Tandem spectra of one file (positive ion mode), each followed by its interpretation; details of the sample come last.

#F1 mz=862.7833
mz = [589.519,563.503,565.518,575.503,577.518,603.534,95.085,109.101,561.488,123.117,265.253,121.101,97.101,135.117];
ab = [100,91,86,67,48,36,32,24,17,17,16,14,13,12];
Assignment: Lipid: TG 51:2 (C54H100O6, [M+NH4]+). Elutes at 27.9 min.
Peak formulas, by exact mass: 603.534 C39H71O4+; 589.519 C38H69O4+; 577.518 C37H69O4+; 575.503 C37H67O4+; 565.518 C36H69O4+; 563.503 C36H67O4+; 561.488 C36H65O4+; 265.253 C18H33O+; 135.117 C10H15+; 123.117 C9H15+; 121.101 C9H13+; 109.101 C8H13+; 97.101 C7H13+; 95.085 C7H11+

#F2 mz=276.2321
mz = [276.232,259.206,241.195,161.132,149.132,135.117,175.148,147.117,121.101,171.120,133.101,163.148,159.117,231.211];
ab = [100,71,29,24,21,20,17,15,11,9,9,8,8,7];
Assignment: The ion is C18H30NO+. Elutes at 4.4 min.
Peak formulas, by exact mass: 276.232 C18H30NO+ (precursor); 259.206 C18H27O+ (NH3 lost); 241.195 C18H25+ (H2O + NH3 lost); 231.211 C17H27+ (CH3NO lost); 175.148 C13H19+; 163.148 C12H19+; 161.132 C12H17+; 159.117 C12H15+; 149.132 C11H17+; 147.117 C11H15+; 135.117 C10H15+; 133.101 C10H13+; 121.101 C9H13+

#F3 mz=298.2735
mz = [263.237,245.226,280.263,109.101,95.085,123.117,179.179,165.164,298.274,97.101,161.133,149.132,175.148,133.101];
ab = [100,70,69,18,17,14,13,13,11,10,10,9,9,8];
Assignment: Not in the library, but it fragments like FA 18:2 offset by +17.0265 = +H3N. Ion formula C18H36NO2+. Treat the relationship as a lead only. Elutes at 6.9 min.
Peak formulas, by exact mass: 298.274 C18H36NO2+ (precursor); 280.263 C18H34NO+ (H2O lost); 263.237 C18H31O+ (H2O + NH3 lost); 245.226 C18H29+ (2 H2O + NH3 lost); 179.179 C13H23+; 165.164 C12H21+; 161.133 C12H17+; 149.132 C11H17+; 133.101 C10H13+; 123.117 C9H15+; 109.101 C8H13+; 97.101 C7H13+; 95.085 C7H11+

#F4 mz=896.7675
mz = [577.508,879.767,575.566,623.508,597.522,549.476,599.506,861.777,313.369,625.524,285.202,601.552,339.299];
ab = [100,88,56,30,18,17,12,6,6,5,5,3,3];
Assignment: The ion is C57H102NO6+. Likely class: Glycerolipids. Elutes at 27.1 min.
Peak formulas, by exact mass: 879.767 C57H101NO5+•; 597.522 C40H69O3+; 577.508 C36H67NO4+•; 549.476 C34H63NO4+•

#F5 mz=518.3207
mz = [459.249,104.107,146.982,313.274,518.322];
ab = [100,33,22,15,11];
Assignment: LPC 16:0, C24H50NO7P, [M+Na]+ (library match). Belongs to lysophosphatidylcholine. Elutes at 7.3 min.
Peak formulas, by exact mass: 518.322 C24H50NNaO7P+ (precursor); 459.249 C21H41NaO7P+ (C3H9N lost); 313.274 C19H37O3+; 146.982 C2H5NaO4P+; 104.107 C5H14NO+

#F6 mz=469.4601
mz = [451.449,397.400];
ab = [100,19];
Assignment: The ion is C30H61O3+. Elutes at 22.9 min.
Peak formulas, by exact mass: 451.449 C30H59O2+ (H2O lost)

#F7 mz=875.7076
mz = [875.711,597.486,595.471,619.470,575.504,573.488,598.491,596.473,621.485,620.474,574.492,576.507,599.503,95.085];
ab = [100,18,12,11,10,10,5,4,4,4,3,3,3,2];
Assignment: Ion C55H96NaO6+, likely [M+Na]+ of C55H96O6; structure open. Likely class: Glycerolipids. Elutes at 26.8 min.
Peak formulas, by exact mass: 875.711 C55H96NaO6+ (precursor); 619.470 C39H64NaO4+; 575.504 C37H67O4+; 573.488 C37H65O4+; 95.085 C7H11+

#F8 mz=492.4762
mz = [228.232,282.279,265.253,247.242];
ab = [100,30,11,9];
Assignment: Ion C32H62NO2+, likely [M+H]+ of C32H61NO2; structure open. Likely class: Fatty Acyls. Elutes at 22.3 min.
Possible structures for C32H61NO2 [M+H]+ (probability): CCCCCCCCC=CCCCCCCCC(=O)NC(=O)CCCCCCCCCCCCC (in silico), p=20%; not listed, p=80%
Peak formulas, by exact mass: 282.279 C18H36NO+; 265.253 C18H33O+; 247.242 C18H31+; 228.232 C14H30NO+

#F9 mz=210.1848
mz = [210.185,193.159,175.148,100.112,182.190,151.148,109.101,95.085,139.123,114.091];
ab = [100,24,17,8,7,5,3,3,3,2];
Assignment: The ion is C13H24NO+. Elutes at 8.3 min.
Peak formulas, by exact mass: 210.185 C13H24NO+ (precursor); 193.159 C13H21O+ (NH3 lost); 182.190 C12H24N+ (CO lost); 175.148 C13H19+ (H2O + NH3 lost); 151.148 C11H19+ (C2H5NO lost); 114.091 C6H12NO+ (C7H12 lost); 109.101 C8H13+; 100.112 C6H14N+; 95.085 C7H11+

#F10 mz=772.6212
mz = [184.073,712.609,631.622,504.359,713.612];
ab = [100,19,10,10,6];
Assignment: [M+H]+ of PC O-36:2, C44H86NO7P (rule-based lipid annotation). Elutes at 22.6 min.
Peak formulas, by exact mass: 184.073 C5H15NO4P+

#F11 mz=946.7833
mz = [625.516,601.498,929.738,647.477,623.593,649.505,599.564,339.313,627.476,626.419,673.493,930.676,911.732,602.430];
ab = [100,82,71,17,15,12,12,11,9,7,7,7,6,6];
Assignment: Ion C61H104NO6+, likely [M+NH4]+ of C61H100O6; structure open. Likely class: Glycerolipids. Elutes at 26.8 min.
Peak formulas, by exact mass: 649.505 C42H67NO4+•; 625.516 C41H69O4+; 601.498 C42H65O2+; 599.564 C40H73NO2+•

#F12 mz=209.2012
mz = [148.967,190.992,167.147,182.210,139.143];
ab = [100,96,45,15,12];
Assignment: Not annotated. Elutes at 12.0 min.

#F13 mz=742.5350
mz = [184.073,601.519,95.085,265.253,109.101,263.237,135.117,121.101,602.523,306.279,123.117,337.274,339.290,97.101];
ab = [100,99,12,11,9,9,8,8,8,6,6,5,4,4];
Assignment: The ion is C41H77NO8P+. Likely class: Glycerophospholipids. Elutes at 19.4 min.
Peak formulas, by exact mass: 601.519 C39H69O4+; 339.290 C21H39O3+; 337.274 C21H37O3+; 306.279 C20H36NO+; 265.253 C18H33O+; 263.237 C18H31O+; 184.073 C5H15NO4P+; 135.117 C10H15+; 123.117 C9H15+; 121.101 C9H13+; 109.101 C8H13+; 97.101 C7H13+; 95.085 C7H11+

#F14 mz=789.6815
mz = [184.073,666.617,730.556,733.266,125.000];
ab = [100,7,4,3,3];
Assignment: SM 40:0;O2, C45H93N2O6P, [M+H]+; sphingomyelin by its class-specific fragments. Sum composition; the individual chains are not resolved. Elutes at 23.4 min.
Peak formulas, by exact mass: 184.073 C5H15NO4P+

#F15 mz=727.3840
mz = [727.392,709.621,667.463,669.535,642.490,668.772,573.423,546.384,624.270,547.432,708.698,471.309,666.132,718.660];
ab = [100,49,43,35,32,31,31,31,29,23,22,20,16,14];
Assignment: Unknown. Elutes at 8.9 min.

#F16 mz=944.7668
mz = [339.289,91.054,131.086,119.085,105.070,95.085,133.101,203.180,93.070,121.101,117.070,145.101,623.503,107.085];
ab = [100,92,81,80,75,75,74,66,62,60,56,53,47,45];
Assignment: Ion C61H102NO6+, likely [M+NH4]+ of C61H98O6; structure open. Likely class: Glycerolipids. Elutes at 26.5 min.
Peak formulas, by exact mass: 623.503 C41H67O4+; 339.289 C21H39O3+; 203.180 C15H23+; 145.101 C11H13+; 133.101 C10H13+; 131.086 C10H11+; 121.101 C9H13+; 119.085 C9H11+; 117.070 C9H9+; 107.085 C8H11+; 105.070 C8H9+; 95.085 C7H11+; 93.070 C7H9+; 91.054 C7H7+

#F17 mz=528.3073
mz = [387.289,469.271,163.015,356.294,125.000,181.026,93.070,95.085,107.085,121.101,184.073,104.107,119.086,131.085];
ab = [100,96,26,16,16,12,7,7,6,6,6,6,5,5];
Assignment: The ion is C27H47NO7P+. Likely class: Glycerophospholipids. Elutes at 7.1 min.
Peak formulas, by exact mass: 469.271 C25H42O6P+ (C2H5NO lost); 387.289 C25H39O3+; 356.294 C24H38NO+; 184.073 C5H15NO4P+; 181.026 C5H10O5P+; 163.015 C5H8O4P+; 131.085 C10H11+; 125.000 C2H6O4P+; 121.101 C9H13+; 119.086 C9H11+; 107.085 C8H11+; 104.107 C5H14NO+; 95.085 C7H11+; 93.070 C7H9+

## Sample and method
Sample origin: Homo sapiens
Run details: extract: modified Folch chloroform/methanol; material: plasma; method: LC-MS positive mode, Orbitrap Velos, CSH column
Dataset: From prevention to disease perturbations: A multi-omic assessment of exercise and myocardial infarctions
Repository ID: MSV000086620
